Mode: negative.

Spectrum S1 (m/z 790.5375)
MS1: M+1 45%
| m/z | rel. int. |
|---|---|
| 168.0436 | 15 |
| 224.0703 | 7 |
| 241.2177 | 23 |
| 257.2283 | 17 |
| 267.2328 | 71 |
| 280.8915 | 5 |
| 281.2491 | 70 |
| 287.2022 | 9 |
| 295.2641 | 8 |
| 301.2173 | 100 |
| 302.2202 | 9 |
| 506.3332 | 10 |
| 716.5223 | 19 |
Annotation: Likely formula C45H78NO8P ([M-H]-, ion C45H77NO8P-). Likely class: Glycerophospholipids. (p = 0.99). Eluted at 10.1 min. Energy setting: 30.
Structure candidates for C45H78NO8P [M-H]-, most likely first: PE-NMe2(18:1(11Z)/20:5(5Z,8Z,11Z,14Z,17Z)), CCC=CCC=CCC=CCC=CCC=CCCCC(=O)OC(COC(=O)CCCCCCCCCC=CCCCCCC)COP(=O)(O)OCCN(C)C: 10%; PE-NMe2(20:5(5Z,8Z,11Z,14Z,17Z)/18:1(9Z)), CCC=CCC=CCC=CCC=CCC=CCCCC(=O)OCC(COP(=O)(O)OCCN(C)C)OC(=O)CCCCCCCC=CCCCCCCCC: 5%; other: 85%

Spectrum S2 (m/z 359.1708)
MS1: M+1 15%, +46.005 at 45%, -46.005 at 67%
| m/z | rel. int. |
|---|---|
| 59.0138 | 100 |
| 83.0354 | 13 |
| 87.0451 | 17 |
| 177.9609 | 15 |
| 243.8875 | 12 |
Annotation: Composition C17H27O8-; not identified further. (p = 0.90). Eluted at 10.1 min. Energy setting: 30.

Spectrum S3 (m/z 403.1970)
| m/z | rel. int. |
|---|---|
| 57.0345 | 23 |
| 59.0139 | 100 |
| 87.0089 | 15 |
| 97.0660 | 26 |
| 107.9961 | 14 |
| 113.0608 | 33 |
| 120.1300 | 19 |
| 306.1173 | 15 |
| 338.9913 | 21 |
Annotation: Composition C19H31O9-; not identified further. (p = 0.96). Eluted at 10.1 min. Energy setting: 30.

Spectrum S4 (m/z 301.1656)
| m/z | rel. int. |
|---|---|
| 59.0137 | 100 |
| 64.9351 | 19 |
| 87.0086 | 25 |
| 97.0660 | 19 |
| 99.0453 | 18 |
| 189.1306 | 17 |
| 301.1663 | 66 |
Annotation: Composition C15H25O6-; not identified further. (p = 0.99). Eluted at 10.1 min. Energy setting: 30.

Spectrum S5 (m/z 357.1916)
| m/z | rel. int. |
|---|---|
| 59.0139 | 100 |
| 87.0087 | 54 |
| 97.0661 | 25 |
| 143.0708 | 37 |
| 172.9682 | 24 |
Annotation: Composition C18H29O7-; not identified further. (p = 0.99). Eluted at 10.1 min. Energy setting: 30.

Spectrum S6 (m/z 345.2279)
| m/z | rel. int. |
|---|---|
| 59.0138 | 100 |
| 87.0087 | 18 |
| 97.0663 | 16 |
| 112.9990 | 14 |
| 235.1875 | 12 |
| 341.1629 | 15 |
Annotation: Composition C18H33O6-; not identified further. (p = 0.98). Eluted at 10.1 min. Energy setting: 30.

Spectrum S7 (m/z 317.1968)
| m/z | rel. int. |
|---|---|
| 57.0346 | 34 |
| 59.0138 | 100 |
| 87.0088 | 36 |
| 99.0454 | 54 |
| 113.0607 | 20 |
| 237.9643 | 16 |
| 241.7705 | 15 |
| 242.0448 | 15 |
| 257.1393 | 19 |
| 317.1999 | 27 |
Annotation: Composition C16H29O6-; not identified further. (p = 0.98). Eluted at 10.1 min. Energy setting: 30.

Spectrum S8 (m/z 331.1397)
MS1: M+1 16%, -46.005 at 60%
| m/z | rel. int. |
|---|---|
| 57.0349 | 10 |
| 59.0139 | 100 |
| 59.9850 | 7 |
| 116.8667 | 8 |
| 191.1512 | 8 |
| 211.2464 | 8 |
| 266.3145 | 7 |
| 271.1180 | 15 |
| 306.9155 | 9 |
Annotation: Composition C15H23O8-; not identified further. (p = 0.98). Eluted at 10.1 min. Energy setting: 30.

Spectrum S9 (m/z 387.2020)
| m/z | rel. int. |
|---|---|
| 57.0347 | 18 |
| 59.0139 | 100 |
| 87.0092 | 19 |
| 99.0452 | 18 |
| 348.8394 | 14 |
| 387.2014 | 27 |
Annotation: Composition C19H31O8-; not identified further. (p = 1.00). Eluted at 10.1 min. Energy setting: 30.

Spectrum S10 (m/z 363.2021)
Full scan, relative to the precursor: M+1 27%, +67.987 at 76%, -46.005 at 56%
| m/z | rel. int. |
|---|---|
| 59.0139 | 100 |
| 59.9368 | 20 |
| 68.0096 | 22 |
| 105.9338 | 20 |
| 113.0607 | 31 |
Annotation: Composition C17H31O8-; not identified further. (p = 0.90). Eluted at 10.1 min. Energy setting: 30.

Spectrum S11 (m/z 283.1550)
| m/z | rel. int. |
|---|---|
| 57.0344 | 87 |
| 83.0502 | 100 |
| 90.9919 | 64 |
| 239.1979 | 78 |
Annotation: Composition C15H23O5-; not identified further. (p = 0.93). Eluted at 10.1 min. Energy setting: 30.

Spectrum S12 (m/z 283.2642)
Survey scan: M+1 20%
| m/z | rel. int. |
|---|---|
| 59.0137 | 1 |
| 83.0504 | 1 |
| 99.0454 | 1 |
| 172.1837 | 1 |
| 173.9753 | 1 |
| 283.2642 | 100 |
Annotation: Composition C18H35O2-; not identified further. Possibly formed in the source. (p = 0.98). Eluted at 10.1 min. Energy setting: 30.

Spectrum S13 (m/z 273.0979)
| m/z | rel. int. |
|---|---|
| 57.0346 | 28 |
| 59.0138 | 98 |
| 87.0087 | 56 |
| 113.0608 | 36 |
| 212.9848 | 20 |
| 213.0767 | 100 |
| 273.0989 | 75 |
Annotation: Composition C12H17O7-; not identified further. (p = 0.99). Eluted at 10.1 min. Energy setting: 30.

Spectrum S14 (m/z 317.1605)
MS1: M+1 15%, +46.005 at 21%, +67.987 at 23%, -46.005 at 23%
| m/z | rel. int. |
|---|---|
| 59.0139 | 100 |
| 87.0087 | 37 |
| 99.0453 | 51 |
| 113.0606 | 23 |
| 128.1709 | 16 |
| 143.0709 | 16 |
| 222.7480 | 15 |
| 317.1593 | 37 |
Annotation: Composition C15H25O7-; not identified further. (p = 0.92). Eluted at 10.1 min. Energy setting: 30.

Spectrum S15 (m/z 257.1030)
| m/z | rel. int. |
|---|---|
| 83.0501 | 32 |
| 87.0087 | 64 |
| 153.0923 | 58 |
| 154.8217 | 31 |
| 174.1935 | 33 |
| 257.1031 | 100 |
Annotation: Composition C12H17O6-; not identified further. (p = 0.91). Eluted at 10.1 min. Energy setting: 30.

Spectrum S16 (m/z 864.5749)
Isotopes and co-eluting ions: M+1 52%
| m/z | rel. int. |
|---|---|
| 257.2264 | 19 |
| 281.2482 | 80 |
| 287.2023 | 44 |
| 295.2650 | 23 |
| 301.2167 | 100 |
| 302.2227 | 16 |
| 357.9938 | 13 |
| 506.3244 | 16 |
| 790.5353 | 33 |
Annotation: Head-group and chain ions give phosphatidylcholine: PC 18:1_20:5, C46H80NO8P, [M+CH3COO]-. Eluted at 10.1 min. Energy setting: 30.

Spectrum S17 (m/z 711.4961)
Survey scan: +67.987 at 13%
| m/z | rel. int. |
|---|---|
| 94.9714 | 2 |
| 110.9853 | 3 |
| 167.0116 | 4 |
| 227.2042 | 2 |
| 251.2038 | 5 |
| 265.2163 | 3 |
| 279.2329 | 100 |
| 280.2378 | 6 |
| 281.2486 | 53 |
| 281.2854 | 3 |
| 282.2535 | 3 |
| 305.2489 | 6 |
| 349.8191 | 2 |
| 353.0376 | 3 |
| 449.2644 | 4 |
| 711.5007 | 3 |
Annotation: Likely formula C40H73O8P ([M-H]-, ion C40H72O8P-). Likely class: Glycerophospholipids. (p = 0.98). Eluted at 10.1 min. Energy setting: 30.
Structure candidates for C40H73O8P [M-H]-, most likely first: CCCCCC=CCC=CCCCCCCCC(=O)OCC(COP(=O)(O)OC)OC(=O)CCCCCCCC=CCCCCCCCC (in silico): 10%; CCCCCC=CCC=CCCCCCCCCCC(=O)OC(COC(=O)CCCCCCCC=CCCCCCC)COP(=O)(O)OC: 4%; CCCCCC=CCC=CCCCCCCCC(=O)OC(COC(=O)CCCCCCCC=CCCCCCCC)COP(=O)(O)OCC: 3%; other: 83%

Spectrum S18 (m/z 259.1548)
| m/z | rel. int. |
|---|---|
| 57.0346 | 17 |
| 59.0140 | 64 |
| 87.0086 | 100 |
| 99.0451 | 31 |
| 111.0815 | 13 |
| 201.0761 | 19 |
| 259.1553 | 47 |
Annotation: Composition C13H23O5-; not identified further. (p = 1.00). Eluted at 10.1 min. Energy setting: 30.

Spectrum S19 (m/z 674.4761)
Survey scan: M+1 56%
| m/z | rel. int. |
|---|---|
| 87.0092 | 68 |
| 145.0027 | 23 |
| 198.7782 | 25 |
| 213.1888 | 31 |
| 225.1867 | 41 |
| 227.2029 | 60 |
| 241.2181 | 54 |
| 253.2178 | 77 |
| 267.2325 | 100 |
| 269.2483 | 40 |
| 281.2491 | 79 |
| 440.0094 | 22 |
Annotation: Likely formula C36H70NO8P ([M-H]-, ion C36H69NO8P-). Likely class: Glycerophospholipids. (p = 0.96). Eluted at 10.1 min. Energy setting: 30.

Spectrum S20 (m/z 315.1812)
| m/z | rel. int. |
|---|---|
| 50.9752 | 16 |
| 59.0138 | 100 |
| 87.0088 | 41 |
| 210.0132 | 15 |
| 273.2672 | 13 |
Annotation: Composition C16H27O6-; not identified further. (p = 0.97). Eluted at 10.1 min. Energy setting: 30.

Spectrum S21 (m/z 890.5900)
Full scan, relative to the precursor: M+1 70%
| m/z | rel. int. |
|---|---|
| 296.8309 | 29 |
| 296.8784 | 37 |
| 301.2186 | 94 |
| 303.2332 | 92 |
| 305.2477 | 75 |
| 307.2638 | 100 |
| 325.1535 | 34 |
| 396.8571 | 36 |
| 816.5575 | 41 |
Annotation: Lipid: PC 40:7 (C48H82NO8P, [M+CH3COO]-). Sum composition; the individual chains are not resolved. Eluted at 10.1 min. Energy setting: 30.

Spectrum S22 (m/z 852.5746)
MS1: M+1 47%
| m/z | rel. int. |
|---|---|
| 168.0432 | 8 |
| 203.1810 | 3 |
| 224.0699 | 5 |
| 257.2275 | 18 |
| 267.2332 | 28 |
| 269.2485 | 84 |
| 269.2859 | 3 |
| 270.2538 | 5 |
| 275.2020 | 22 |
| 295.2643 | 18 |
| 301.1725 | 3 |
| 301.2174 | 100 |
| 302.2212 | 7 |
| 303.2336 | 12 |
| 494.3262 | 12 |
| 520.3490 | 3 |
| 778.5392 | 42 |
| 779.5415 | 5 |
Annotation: Lipid: PC 17:0_20:5 (C45H80NO8P, [M+CH3COO]-). Eluted at 10.1 min. Energy setting: 30.

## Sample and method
Acquired on: Thermo Orbitrap ID-X Tribrid
Run type: pooled QC
Method: negative mode lipidomics, C18
This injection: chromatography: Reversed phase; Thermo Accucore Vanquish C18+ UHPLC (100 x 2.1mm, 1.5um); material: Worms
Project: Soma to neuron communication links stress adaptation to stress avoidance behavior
